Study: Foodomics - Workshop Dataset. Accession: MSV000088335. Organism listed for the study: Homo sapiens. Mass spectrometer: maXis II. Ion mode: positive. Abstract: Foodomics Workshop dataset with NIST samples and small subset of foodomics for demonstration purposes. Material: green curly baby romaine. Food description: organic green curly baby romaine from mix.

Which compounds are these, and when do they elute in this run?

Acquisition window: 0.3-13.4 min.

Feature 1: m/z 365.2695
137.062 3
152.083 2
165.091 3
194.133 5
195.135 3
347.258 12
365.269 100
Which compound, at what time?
Likely formula C22H36O4 ([M+H]+, ion C22H37O4+). It comes off at 432 s.
Assigned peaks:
- 152.083 C9H12O2+•
- 165.091 C10H13O2+
- 347.258 C22H35O3+ (H2O lost)
- 365.269 precursor

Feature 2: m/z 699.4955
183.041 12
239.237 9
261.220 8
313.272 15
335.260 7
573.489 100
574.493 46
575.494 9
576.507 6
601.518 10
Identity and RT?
Likely formula C39H71O8P ([M+H]+, ion C39H72O8P+). Class: Glycerophospholipids. It comes off at 589 s.
Assigned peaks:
- 239.237 C16H31O+
- 335.260 C21H35O3+
- 573.489 C37H65O4+
- 601.518 C39H69O4+ (H3PO4 lost)
Ranked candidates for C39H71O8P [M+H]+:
- CCC=CCC=CCC=CCCCCCCCC(=O)OC(COC(=O)CCCCCCCCCCCCCCC)COP(=O)(O)OCC: 0.30
- CCC=CCC=CCC=CCCCCCCCC(=O)OCC(COP(=O)(O)OCC)OC(=O)CCCCCCCCCCCCCCC (in silico): 0.04
- other: 0.66

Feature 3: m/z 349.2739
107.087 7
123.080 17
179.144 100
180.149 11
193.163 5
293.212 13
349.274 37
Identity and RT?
Likely formula C22H36O3 ([M+H]+, ion C22H37O3+). It comes off at 463 s.
Assigned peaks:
- 107.087 C8H11+
- 123.080 C8H11O+
- 179.144 C12H19O+
- 293.212 C18H29O3+ (C4H8 lost)
- 349.274 precursor
Ranked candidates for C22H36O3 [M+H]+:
- 12,15-Epoxy-13,14-dimethyleicosa-10,12,14-trienoic acid, CCCCCc1oc(C=CCCCCCCCCC(=O)O)c(C)c1C: 0.50
- 10-(4-octylfuran-3-yl)dec-8-enoic acid, CCCCCCCCc1cocc1CC=CCCCCCCC(=O)O: 0.04
- other: 0.46

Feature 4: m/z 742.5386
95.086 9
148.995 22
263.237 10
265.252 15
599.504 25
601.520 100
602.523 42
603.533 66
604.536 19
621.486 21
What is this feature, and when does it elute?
Fragments are those of a phosphatidylethanolamine. Mass fits PE 36:3, C41H76NO8P, as [M+H]+. It comes off at 583 s.
Assigned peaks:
- 95.086 C7H11+
- 263.237 C18H31O+
- 265.252 C18H33O+
- 599.504 C39H67O4+
- 601.520 C39H69O4+
- 603.533 C39H71O4+
- 621.486 C34H70O7P+

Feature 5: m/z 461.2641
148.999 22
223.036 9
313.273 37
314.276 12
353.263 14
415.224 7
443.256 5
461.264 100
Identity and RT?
Likely formula C21H43O7P ([M+Na]+, ion C21H43NaO7P+). Class: Glycerophospholipids. It comes off at 471 s.
Assigned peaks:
- 223.036 C5H13NaO6P+
- 313.273 C19H37O3+
- 415.224 C19H37NaO6P+ (C2H6O lost)
- 443.256 C21H41NaO6P+ (H2O lost)
- 461.264 precursor
Ranked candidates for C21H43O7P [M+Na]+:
- CCCCCCCCCCCCCCCC(=O)OCC(O)COP(=O)(O)OCC: 0.44
- CCCCCCCCCCCCCCCC(=O)OCC(O)COP(=O)(OC)OC: 0.29
- other: 0.27

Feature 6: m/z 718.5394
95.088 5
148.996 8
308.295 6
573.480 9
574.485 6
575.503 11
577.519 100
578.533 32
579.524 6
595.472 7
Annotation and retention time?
Fragments are those of a phosphatidylethanolamine. Mass fits PE 34:1, C39H76NO8P, as [M+H]+. It comes off at 549 s.
Assigned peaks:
- 308.295 C20H38NO+
- 574.485 C36H64NO4+
- 575.503 C37H67O4+
- 577.519 C37H69O4+
- 595.472 C32H68O7P+

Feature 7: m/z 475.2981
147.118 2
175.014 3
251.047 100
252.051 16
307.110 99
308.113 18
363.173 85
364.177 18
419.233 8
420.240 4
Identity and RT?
Likely formula C28H43O4P ([M+H]+, ion C28H44O4P+). Class: Organic phosphoric acids and derivatives. It comes off at 497 s.
Assigned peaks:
- 251.047 C12H12O4P+
- 307.110 C16H20O4P+
- 363.173 C20H28O4P+
Ranked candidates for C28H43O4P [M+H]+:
- bis(2,4-ditert-butylphenyl) hydrogen phosphate, CC(C)(C)c1ccc(OP(=O)(O)Oc2ccc(C(C)(C)C)cc2C(C)(C)C)c(C(C)(C)C)c1: 0.30
- bis(2,6-ditert-butylphenyl) hydrogen phosphate, CC(C)(C)c1cccc(C(C)(C)C)c1OP(=O)(O)Oc1c(C(C)(C)C)cccc1C(C)(C)C: 0.07
- CC(C)(C)CC(C)(C)c1ccc(OP(=O)(O)Oc2ccc(C(C)(C)CC(C)(C)C)cc2)cc1: 0.04
- bis(3,5-ditert-butylphenyl) hydrogen phosphate, CC(C)(C)c1cc(OP(=O)(O)Oc2cc(C(C)(C)C)cc(C(C)(C)C)c2)cc(C(C)(C)C)c1: 0.03
- other: 0.56

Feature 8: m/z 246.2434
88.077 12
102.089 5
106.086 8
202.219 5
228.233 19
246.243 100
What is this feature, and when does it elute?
Ion formula C14H32NO2+; adduct and structure open. Class: Fatty Acyls. It comes off at 303 s.
Assigned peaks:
- 228.233 C14H30NO+ (H2O lost)
- 246.243 precursor

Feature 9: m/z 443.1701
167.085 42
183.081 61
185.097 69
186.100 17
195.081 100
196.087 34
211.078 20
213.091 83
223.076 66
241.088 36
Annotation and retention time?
Ion formula C24H27O8+; adduct and structure open. It comes off at 274 s.
Assigned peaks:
- 167.085 C13H11+
- 183.081 C13H11O+
- 185.097 C13H13O+
- 195.081 C14H11O+
- 213.091 C14H13O2+
- 223.076 C15H11O2+
- 241.088 C15H13O3+
Ranked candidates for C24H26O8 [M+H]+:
- C=C(C(=O)OC)C1C(OC(=O)Cc2ccc(O)cc2)CC(C)=C2C(=O)C=C(CO)C2C1O: 0.20
- other: 0.80
